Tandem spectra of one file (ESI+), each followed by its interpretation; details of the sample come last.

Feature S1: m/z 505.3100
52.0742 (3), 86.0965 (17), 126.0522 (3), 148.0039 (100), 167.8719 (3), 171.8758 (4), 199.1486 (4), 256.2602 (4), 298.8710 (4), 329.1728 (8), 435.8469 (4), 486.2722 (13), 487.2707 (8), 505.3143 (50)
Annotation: Not annotated. RT 4.6 min.

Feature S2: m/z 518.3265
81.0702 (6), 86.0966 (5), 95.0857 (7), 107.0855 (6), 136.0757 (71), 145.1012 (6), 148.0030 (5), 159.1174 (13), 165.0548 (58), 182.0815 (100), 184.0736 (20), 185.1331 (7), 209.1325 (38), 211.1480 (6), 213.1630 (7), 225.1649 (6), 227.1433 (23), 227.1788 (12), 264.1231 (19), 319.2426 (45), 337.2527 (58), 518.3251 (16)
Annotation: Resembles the [M+H-2H2O]+ spectrum of Tyr-DCA (CC(CCC(=O)NC(Cc1ccc(O)cc1)C(=O)O)C1CCC2C3CCC4CC(O)CCC4(C)C3CC(O)C12C, m/z 520.3421); the precursor differs by -H2. Ion formula C33H44NO4+. The scaffold is a hypothesis. RT 4.7 min.
Fragment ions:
  518.3251: C33H44NO4+ (precursor)
  337.2527: C24H33O+
  319.2426: C24H31+
  264.1231: C14H18NO4+
  227.1788: C17H23+
  227.1433: C16H19O+
  213.1630: C16H21+
  211.1480: C16H19+
  209.1325: C16H17+
  185.1331: C14H17+
  182.0815: C9H12NO3+
  165.0548: C9H9O3+
  159.1174: C12H15+
  145.1012: C11H13+
  136.0757: C8H10NO+
  107.0855: C8H11+
  95.0857: C7H11+
  81.0702: C6H9+

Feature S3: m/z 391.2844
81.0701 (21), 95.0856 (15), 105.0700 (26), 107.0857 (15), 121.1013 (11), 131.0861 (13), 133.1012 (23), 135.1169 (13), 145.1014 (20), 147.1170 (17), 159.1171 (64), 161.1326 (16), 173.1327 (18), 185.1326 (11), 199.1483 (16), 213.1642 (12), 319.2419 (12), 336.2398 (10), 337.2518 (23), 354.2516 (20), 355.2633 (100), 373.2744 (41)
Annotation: C24H39O4+; most likely C24H38O4 as [M+H]+. No structure assigned. Likely class: Steroids and steroid derivatives. RT 4.7 min.
Chance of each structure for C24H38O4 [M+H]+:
  CC(CCC(=O)O)C1CCC2C3CC(=O)C4CC(O)CCC4(C)C3CCC12C (9%)
  3beta,7beta-Dihydroxychol-5-en-24-oic Acid, CC(CCC(=O)O)C1CCC2C3C(O)C=C4CC(O)CCC4(C)C3CCC12C (5%)
  something else (86%)
Fragment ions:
  373.2744: C24H37O3+
  355.2633: C24H35O2+
  337.2518: C24H33O+
  319.2419: C24H31+
  213.1642: C16H21+
  199.1483: C15H19+
  185.1326: C14H17+
  173.1327: C13H17+
  161.1326: C12H17+
  159.1171: C12H15+
  147.1170: C11H15+
  145.1014: C11H13+
  135.1169: C10H15+
  133.1012: C10H13+
  131.0861: C10H11+
  121.1013: C9H13+
  107.0857: C8H11+
  105.0700: C8H9+
  95.0856: C7H11+
  81.0701: C6H9+

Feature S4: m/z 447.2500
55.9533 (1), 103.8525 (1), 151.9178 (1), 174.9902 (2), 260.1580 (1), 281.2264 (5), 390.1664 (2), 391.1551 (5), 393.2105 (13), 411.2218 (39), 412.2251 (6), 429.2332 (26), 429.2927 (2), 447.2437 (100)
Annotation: Not annotated. RT 4.8 min.

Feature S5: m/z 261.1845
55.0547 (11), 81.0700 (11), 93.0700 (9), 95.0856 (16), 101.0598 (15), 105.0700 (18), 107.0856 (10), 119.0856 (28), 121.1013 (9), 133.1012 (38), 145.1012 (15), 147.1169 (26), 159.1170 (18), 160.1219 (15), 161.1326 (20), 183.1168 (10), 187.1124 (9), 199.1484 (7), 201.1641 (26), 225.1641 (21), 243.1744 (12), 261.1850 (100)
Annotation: The ion is C17H25O2+. RT 4.9 min.
Fragment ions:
  261.1850: C17H25O2+ (precursor)
  243.1744: C17H23O+
  225.1641: C17H21+
  201.1641: C15H21+
  199.1484: C15H19+
  187.1124: C13H15O+
  183.1168: C14H15+
  161.1326: C12H17+
  159.1170: C12H15+
  147.1169: C11H15+
  145.1012: C11H13+
  133.1012: C10H13+
  121.1013: C9H13+
  119.0856: C9H11+
  107.0856: C8H11+
  105.0700: C8H9+
  101.0598: C5H9O2+
  95.0856: C7H11+
  93.0700: C7H9+
  81.0700: C6H9+
  55.0547: C4H7+

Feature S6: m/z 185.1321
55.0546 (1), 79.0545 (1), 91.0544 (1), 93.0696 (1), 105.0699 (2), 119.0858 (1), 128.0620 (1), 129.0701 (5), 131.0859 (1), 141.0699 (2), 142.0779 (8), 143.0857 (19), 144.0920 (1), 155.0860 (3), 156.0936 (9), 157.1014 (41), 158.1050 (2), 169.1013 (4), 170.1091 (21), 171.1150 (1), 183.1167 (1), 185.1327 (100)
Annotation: The ion is C14H17+. RT 4.9 min.
Fragment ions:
  185.1327: C14H17+ (precursor)
  170.1091: C13H14+•
  169.1013: C13H13+
  157.1014: C12H13+
  156.0936: C12H12+•
  155.0860: C12H11+
  143.0857: C11H11+
  142.0779: C11H10+•
  141.0699: C11H9+
  129.0701: C10H9+
  105.0699: C8H9+

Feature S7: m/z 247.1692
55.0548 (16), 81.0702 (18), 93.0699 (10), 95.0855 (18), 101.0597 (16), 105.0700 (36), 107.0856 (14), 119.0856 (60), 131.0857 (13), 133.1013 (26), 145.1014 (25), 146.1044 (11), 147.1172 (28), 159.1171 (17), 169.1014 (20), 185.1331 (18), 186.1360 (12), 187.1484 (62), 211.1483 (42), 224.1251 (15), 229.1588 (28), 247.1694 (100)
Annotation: The ion is C16H23O2+. RT 4.9 min.
Fragment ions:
  247.1694: C16H23O2+ (precursor)
  229.1588: C16H21O+
  211.1483: C16H19+
  187.1484: C14H19+
  185.1331: C14H17+
  169.1014: C13H13+
  159.1171: C12H15+
  147.1172: C11H15+
  145.1014: C11H13+
  133.1013: C10H13+
  131.0857: C10H11+
  119.0856: C9H11+
  107.0856: C8H11+
  105.0700: C8H9+
  101.0597: C5H9O2+
  95.0855: C7H11+
  93.0699: C7H9+
  81.0702: C6H9+
  55.0548: C4H7+

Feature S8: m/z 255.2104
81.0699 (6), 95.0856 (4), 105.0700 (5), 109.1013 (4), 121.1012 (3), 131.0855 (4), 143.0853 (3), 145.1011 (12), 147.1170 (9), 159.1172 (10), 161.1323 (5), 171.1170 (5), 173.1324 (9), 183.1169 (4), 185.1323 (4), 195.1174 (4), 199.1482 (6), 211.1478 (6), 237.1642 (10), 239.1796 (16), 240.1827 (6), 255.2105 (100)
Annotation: The ion is C19H27+. RT 4.9 min.
Chance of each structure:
  Androsterone, CC12CCC3C(CCC4CC(O)CCC43C)C1CCC2=O as [M+H-2H2O]+ (17%)
  CC12CCCC1C1=CC=C3C=CCCC3(C)C1CC2 as [M+H]+ (16%)
  something else (67%)
Fragment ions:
  255.2105: C19H27+ (precursor)
  239.1796: C18H23+
  211.1478: C16H19+
  199.1482: C15H19+
  185.1323: C14H17+
  183.1169: C14H15+
  173.1324: C13H17+
  171.1170: C13H15+
  161.1323: C12H17+
  159.1172: C12H15+
  147.1170: C11H15+
  145.1011: C11H13+
  143.0853: C11H11+
  131.0855: C10H11+
  121.1012: C9H13+
  109.1013: C8H13+
  105.0700: C8H9+
  95.0856: C7H11+
  81.0699: C6H9+

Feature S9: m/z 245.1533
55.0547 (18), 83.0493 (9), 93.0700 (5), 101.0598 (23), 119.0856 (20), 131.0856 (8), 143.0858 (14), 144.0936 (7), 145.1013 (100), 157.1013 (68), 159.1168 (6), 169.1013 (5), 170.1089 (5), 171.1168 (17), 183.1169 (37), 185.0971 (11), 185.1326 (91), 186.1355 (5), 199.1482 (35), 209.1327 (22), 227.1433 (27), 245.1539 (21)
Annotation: The ion is C16H21O2+. RT 5.0 min.
Fragment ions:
  245.1539: C16H21O2+ (precursor)
  227.1433: C16H19O+
  209.1327: C16H17+
  199.1482: C15H19+
  185.1326: C14H17+
  185.0971: C13H13O+
  183.1169: C14H15+
  171.1168: C13H15+
  169.1013: C13H13+
  159.1168: C12H15+
  157.1013: C12H13+
  145.1013: C11H13+
  143.0858: C11H11+
  131.0856: C10H11+
  119.0856: C9H11+
  101.0598: C5H9O2+
  93.0700: C7H9+
  83.0493: C5H7O+
  55.0547: C4H7+

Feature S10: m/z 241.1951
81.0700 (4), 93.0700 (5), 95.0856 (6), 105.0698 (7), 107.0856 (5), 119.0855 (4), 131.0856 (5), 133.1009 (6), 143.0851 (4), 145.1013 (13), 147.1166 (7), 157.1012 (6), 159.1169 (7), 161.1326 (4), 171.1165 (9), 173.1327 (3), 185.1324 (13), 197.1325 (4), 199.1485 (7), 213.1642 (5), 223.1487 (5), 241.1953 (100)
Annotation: The ion is C18H25+. RT 5.0 min.
Fragment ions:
  241.1953: C18H25+ (precursor)
  213.1642: C16H21+
  199.1485: C15H19+
  197.1325: C15H17+
  185.1324: C14H17+
  173.1327: C13H17+
  171.1165: C13H15+
  161.1326: C12H17+
  159.1169: C12H15+
  157.1012: C12H13+
  147.1166: C11H15+
  145.1013: C11H13+
  143.0851: C11H11+
  133.1009: C10H13+
  131.0856: C10H11+
  119.0855: C9H11+
  107.0856: C8H11+
  105.0698: C8H9+
  95.0856: C7H11+
  93.0700: C7H9+
  81.0700: C6H9+

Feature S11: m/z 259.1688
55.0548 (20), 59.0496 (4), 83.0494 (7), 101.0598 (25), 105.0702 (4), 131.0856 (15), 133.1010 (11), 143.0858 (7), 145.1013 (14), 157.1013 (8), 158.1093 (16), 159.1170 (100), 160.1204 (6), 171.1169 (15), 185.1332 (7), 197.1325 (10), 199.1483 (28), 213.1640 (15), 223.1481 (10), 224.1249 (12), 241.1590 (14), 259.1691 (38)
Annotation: The ion is C17H23O2+. RT 5.0 min.
Fragment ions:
  259.1691: C17H23O2+ (precursor)
  241.1590: C17H21O+
  223.1481: C17H19+
  213.1640: C16H21+
  199.1483: C15H19+
  197.1325: C15H17+
  185.1332: C14H17+
  171.1169: C13H15+
  159.1170: C12H15+
  158.1093: C12H14+•
  157.1013: C12H13+
  145.1013: C11H13+
  143.0858: C11H11+
  133.1010: C10H13+
  131.0856: C10H11+
  105.0702: C8H9+
  101.0598: C5H9O2+
  83.0494: C5H7O+
  55.0548: C4H7+

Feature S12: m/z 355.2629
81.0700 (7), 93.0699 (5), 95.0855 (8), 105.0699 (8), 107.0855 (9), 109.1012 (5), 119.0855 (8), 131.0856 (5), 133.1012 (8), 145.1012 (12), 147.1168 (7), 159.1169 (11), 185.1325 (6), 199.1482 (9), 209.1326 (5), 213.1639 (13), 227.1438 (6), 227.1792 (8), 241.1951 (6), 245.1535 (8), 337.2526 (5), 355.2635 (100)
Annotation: The ion is C24H35O2+. Likely class: Steroids and steroid derivatives. RT 5.0 min.
Fragment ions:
  355.2635: C24H35O2+ (precursor)
  337.2526: C24H33O+
  245.1535: C16H21O2+
  241.1951: C18H25+
  227.1792: C17H23+
  227.1438: C16H19O+
  213.1639: C16H21+
  209.1326: C16H17+
  199.1482: C15H19+
  185.1325: C14H17+
  159.1169: C12H15+
  147.1168: C11H15+
  145.1012: C11H13+
  133.1012: C10H13+
  131.0856: C10H11+
  119.0855: C9H11+
  109.1012: C8H13+
  107.0855: C8H11+
  105.0699: C8H9+
  95.0855: C7H11+
  93.0699: C7H9+
  81.0700: C6H9+

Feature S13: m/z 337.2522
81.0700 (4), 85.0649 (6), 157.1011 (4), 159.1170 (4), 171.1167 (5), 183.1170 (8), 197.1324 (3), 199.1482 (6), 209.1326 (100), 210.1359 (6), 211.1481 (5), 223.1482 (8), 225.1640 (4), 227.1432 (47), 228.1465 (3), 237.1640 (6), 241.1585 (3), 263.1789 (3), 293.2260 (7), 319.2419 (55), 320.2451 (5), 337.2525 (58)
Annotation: Ion formula probably C24H33O+. RT 5.0 min.
Fragment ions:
  337.2525: C24H33O+ (precursor)
  319.2419: C24H31+
  293.2260: C22H29+
  237.1640: C18H21+
  227.1432: C16H19O+
  225.1640: C17H21+
  223.1482: C17H19+
  211.1481: C16H19+
  209.1326: C16H17+
  199.1482: C15H19+
  183.1170: C14H15+
  171.1167: C13H15+
  159.1170: C12H15+
  157.1011: C12H13+
  85.0649: C5H9O+
  81.0700: C6H9+

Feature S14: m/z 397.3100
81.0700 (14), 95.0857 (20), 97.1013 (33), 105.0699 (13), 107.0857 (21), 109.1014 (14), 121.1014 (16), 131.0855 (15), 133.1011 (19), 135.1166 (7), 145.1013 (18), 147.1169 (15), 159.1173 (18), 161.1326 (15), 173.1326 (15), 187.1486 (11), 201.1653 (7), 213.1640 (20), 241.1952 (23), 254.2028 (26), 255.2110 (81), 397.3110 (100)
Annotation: The ion is C27H41O2+. RT 5.0 min.
Fragment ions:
  397.3110: C27H41O2+ (precursor)
  255.2110: C19H27+
  254.2028: C19H26+•
  241.1952: C18H25+
  213.1640: C16H21+
  187.1486: C14H19+
  173.1326: C13H17+
  161.1326: C12H17+
  159.1173: C12H15+
  147.1169: C11H15+
  145.1013: C11H13+
  135.1166: C10H15+
  133.1011: C10H13+
  131.0855: C10H11+
  121.1014: C9H13+
  109.1014: C8H13+
  107.0857: C8H11+
  105.0699: C8H9+
  97.1013: C7H13+
  95.0857: C7H11+
  81.0700: C6H9+

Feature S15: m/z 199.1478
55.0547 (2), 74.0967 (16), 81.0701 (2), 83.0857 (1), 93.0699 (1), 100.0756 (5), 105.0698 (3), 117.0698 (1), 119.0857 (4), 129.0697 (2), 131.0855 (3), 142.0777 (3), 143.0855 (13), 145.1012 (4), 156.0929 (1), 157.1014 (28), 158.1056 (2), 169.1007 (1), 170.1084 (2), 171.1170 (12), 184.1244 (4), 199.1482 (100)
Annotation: The ion is C15H19+. RT 5.1 min.
Fragment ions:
  199.1482: C15H19+ (precursor)
  184.1244: C14H16+•
  171.1170: C13H15+
  157.1014: C12H13+
  145.1012: C11H13+
  143.0855: C11H11+
  131.0855: C10H11+
  129.0697: C10H9+
  119.0857: C9H11+
  105.0698: C8H9+
  81.0701: C6H9+
  55.0547: C4H7+

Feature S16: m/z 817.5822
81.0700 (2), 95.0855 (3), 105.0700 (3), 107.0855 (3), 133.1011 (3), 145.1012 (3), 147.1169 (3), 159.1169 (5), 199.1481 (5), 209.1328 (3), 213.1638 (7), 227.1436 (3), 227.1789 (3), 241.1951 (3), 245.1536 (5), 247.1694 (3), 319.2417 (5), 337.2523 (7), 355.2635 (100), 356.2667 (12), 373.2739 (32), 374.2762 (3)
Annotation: The ion is C48H81O10+. Likely class: Steroids and steroid derivatives. RT 5.1 min.
Chance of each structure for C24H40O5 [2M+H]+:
  Muricholic acid, CC(CCC(=O)O)C1CCC2C3C(O)C(O)C4CC(O)CCC4(C)C3CCC12C (30%)
  something else (70%)
Fragment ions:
  373.2739: C24H37O3+
  355.2635: C24H35O2+
  337.2523: C24H33O+
  319.2417: C24H31+
  245.1536: C16H21O2+
  213.1638: C16H21+
  199.1481: C15H19+
  159.1169: C12H15+

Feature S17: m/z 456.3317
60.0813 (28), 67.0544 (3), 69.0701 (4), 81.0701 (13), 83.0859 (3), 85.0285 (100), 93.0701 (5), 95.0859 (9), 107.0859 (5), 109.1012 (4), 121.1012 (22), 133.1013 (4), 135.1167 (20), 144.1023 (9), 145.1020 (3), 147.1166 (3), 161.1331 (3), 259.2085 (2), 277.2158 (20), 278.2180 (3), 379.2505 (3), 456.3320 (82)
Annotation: CAR 18:2;O2, C25H45NO6, [M+H]+; acylcarnitine by its class-specific fragments. The places of the oxygens and of any double bond are not determined. RT 5.1 min.
Fragment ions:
  456.3320: C25H46NO6+ (precursor)
  277.2158: C18H29O2+
  144.1023: C7H14NO2+
  135.1167: C10H15+
  133.1013: C10H13+
  121.1012: C9H13+
  109.1012: C8H13+
  107.0859: C8H11+
  95.0859: C7H11+
  93.0701: C7H9+
  85.0285: C4H5O2+
  81.0701: C6H9+
  60.0813: C3H10N+

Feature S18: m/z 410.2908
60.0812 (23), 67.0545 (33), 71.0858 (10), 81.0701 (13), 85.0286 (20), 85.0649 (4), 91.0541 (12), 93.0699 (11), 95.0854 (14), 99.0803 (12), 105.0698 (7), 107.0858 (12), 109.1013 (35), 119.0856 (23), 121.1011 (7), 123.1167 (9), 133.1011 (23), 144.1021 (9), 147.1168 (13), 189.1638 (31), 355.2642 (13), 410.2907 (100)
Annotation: Fragments are those of a acylcarnitine. Mass fits CAR 16:3;O, C23H39NO5, as [M+H]+. RT 5.1 min.
Fragment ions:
  410.2907: C23H40NO5+ (precursor)
  189.1638: C14H21+
  147.1168: C11H15+
  144.1021: C7H14NO2+
  133.1011: C10H13+
  123.1167: C9H15+
  121.1011: C9H13+
  119.0856: C9H11+
  109.1013: C8H13+
  107.0858: C8H11+
  105.0698: C8H9+
  99.0803: C6H11O+
  95.0854: C7H11+
  93.0699: C7H9+
  91.0541: C7H7+
  85.0649: C5H9O+
  85.0286: C4H5O2+
  81.0701: C6H9+
  71.0858: C5H11+
  67.0545: C5H7+
  60.0812: C3H10N+

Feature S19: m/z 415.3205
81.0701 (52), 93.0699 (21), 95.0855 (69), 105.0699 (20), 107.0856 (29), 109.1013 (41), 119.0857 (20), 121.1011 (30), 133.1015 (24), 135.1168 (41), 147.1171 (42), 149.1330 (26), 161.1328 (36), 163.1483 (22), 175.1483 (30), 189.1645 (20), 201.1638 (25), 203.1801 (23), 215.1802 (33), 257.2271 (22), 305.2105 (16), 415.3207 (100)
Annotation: The ion is C27H43O3+. Likely class: Steroids and steroid derivatives. RT 5.1 min.
Fragment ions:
  415.3207: C27H43O3+ (precursor)
  305.2105: C19H29O3+
  257.2271: C19H29+
  215.1802: C16H23+
  203.1801: C15H23+
  201.1638: C15H21+
  189.1645: C14H21+
  175.1483: C13H19+
  163.1483: C12H19+
  161.1328: C12H17+
  149.1330: C11H17+
  147.1171: C11H15+
  135.1168: C10H15+
  133.1015: C10H13+
  121.1011: C9H13+
  119.0857: C9H11+
  109.1013: C8H13+
  107.0856: C8H11+
  105.0699: C8H9+
  95.0855: C7H11+
  93.0699: C7H9+
  81.0701: C6H9+

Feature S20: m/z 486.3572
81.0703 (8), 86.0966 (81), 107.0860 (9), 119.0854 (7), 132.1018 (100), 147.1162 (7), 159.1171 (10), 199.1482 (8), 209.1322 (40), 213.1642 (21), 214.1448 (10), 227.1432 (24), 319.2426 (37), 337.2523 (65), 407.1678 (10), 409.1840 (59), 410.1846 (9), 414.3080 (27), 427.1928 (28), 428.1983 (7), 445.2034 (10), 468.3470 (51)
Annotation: The ion is C30H48NO4+. Likely class: Steroids and steroid derivatives. RT 5.1 min.
Fragment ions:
  468.3470: C30H46NO3+
  337.2523: C24H33O+
  227.1432: C16H19O+
  214.1448: C11H20NO3+
  213.1642: C16H21+
  209.1322: C16H17+
  199.1482: C15H19+
  159.1171: C12H15+
  147.1162: C11H15+
  132.1018: C6H14NO2+
  119.0854: C9H11+
  107.0860: C8H11+
  86.0966: C5H12N+
  81.0703: C6H9+

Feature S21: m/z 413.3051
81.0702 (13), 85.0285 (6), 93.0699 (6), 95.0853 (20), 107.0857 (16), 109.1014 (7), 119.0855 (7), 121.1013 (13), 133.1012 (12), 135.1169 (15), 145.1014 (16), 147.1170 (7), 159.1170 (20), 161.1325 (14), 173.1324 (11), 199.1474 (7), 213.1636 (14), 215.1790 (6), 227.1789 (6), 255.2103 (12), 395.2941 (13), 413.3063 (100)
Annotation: Level 4: C27H41O3+. RT 5.2 min.
Fragment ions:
  413.3063: C27H41O3+ (precursor)
  395.2941: C27H39O2+
  255.2103: C19H27+
  227.1789: C17H23+
  215.1790: C16H23+
  213.1636: C16H21+
  199.1474: C15H19+
  173.1324: C13H17+
  161.1325: C12H17+
  159.1170: C12H15+
  147.1170: C11H15+
  145.1014: C11H13+
  135.1169: C10H15+
  133.1012: C10H13+
  121.1013: C9H13+
  119.0855: C9H11+
  109.1014: C8H13+
  107.0857: C8H11+
  95.0853: C7H11+
  93.0699: C7H9+
  85.0285: C4H5O2+
  81.0702: C6H9+

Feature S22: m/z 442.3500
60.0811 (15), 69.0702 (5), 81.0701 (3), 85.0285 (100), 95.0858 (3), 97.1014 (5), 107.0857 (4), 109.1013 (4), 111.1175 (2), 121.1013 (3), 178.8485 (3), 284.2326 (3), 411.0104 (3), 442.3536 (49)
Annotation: Fragments are those of a acylcarnitine. Mass fits CAR 18:1;O, C25H47NO5, as [M+H]+. RT 5.2 min.
Fragment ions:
  442.3536: C25H48NO5+ (precursor)
  107.0857: C8H11+
  97.1014: C7H13+
  85.0285: C4H5O2+
  69.0702: C5H9+
  60.0811: C3H10N+

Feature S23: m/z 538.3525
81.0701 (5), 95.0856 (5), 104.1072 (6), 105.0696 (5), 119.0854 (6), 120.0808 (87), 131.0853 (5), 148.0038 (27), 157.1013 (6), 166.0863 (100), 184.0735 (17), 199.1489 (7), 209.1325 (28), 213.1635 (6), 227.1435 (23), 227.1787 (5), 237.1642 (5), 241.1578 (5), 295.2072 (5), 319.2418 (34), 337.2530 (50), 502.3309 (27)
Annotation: The ion is C33H48NO5+. Likely class: Steroids and steroid derivatives. RT 5.2 min.
Fragment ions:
  502.3309: C33H44NO3+
  337.2530: C24H33O+
  319.2418: C24H31+
  241.1578: C17H21O+
  237.1642: C18H21+
  227.1787: C17H23+
  227.1435: C16H19O+
  213.1635: C16H21+
  209.1325: C16H17+
  199.1489: C15H19+
  184.0735: C9H12O4+•
  166.0863: C9H12NO2+
  157.1013: C12H13+
  131.0853: C10H11+
  120.0808: C8H10N+
  119.0854: C9H11+
  105.0696: C8H9+
  104.1072: C5H14NO+
  95.0856: C7H11+
  81.0701: C6H9+

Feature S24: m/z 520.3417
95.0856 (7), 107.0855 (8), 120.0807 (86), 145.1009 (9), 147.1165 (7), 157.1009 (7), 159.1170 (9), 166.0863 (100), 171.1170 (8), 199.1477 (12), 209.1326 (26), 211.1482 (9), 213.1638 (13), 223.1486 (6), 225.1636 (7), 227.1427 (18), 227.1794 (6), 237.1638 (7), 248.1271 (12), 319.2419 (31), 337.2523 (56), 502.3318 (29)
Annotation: The ion is C33H46NO4+. RT 5.2 min.
Fragment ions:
  502.3318: C33H44NO3+
  337.2523: C24H33O+
  319.2419: C24H31+
  248.1271: C14H18NO3+
  237.1638: C18H21+
  227.1794: C17H23+
  227.1427: C16H19O+
  225.1636: C17H21+
  223.1486: C17H19+
  213.1638: C16H21+
  211.1482: C16H19+
  209.1326: C16H17+
  199.1477: C15H19+
  171.1170: C13H15+
  166.0863: C9H12NO2+
  159.1170: C12H15+
  157.1009: C12H13+
  147.1165: C11H15+
  145.1009: C11H13+
  120.0807: C8H10N+
  107.0855: C8H11+
  95.0856: C7H11+

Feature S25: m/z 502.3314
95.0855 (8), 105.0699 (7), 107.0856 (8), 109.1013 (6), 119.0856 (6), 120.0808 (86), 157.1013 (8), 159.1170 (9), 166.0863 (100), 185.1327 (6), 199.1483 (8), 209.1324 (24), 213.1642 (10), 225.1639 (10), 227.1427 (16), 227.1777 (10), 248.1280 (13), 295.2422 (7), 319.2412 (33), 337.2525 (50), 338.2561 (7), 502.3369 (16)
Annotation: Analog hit: Phenylalanine conjugated chenodeoxycholic acid | CC(CCC(=O)NC(Cc1ccccc1)C(=O)O)C1CCC2C3C(O)CC4CC(O)CCC4(C)C3CCC12C | [M+H-2H2O]+ | delta -2.0157 | -H2. That gives C33H44NO3+. Treat the relationship as a lead only. May be an in-source fragment of S23. RT 5.2 min.
Fragment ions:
  502.3369: C33H44NO3+ (precursor)
  337.2525: C24H33O+
  319.2412: C24H31+
  248.1280: C14H18NO3+
  227.1427: C16H19O+
  225.1639: C17H21+
  213.1642: C16H21+
  209.1324: C16H17+
  199.1483: C15H19+
  185.1327: C14H17+
  166.0863: C9H12NO2+
  159.1170: C12H15+
  157.1013: C12H13+
  120.0808: C8H10N+
  119.0856: C9H11+
  109.1013: C8H13+
  107.0856: C8H11+
  105.0699: C8H9+
  95.0855: C7H11+

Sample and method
Source: Mus musculus
Instrument: Q Exactive
Material: duodenum
Extract: methanol-water (1:1)
Method: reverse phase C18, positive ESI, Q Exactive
Data set: ABX 3D Mouse Plates 1-16
Accession: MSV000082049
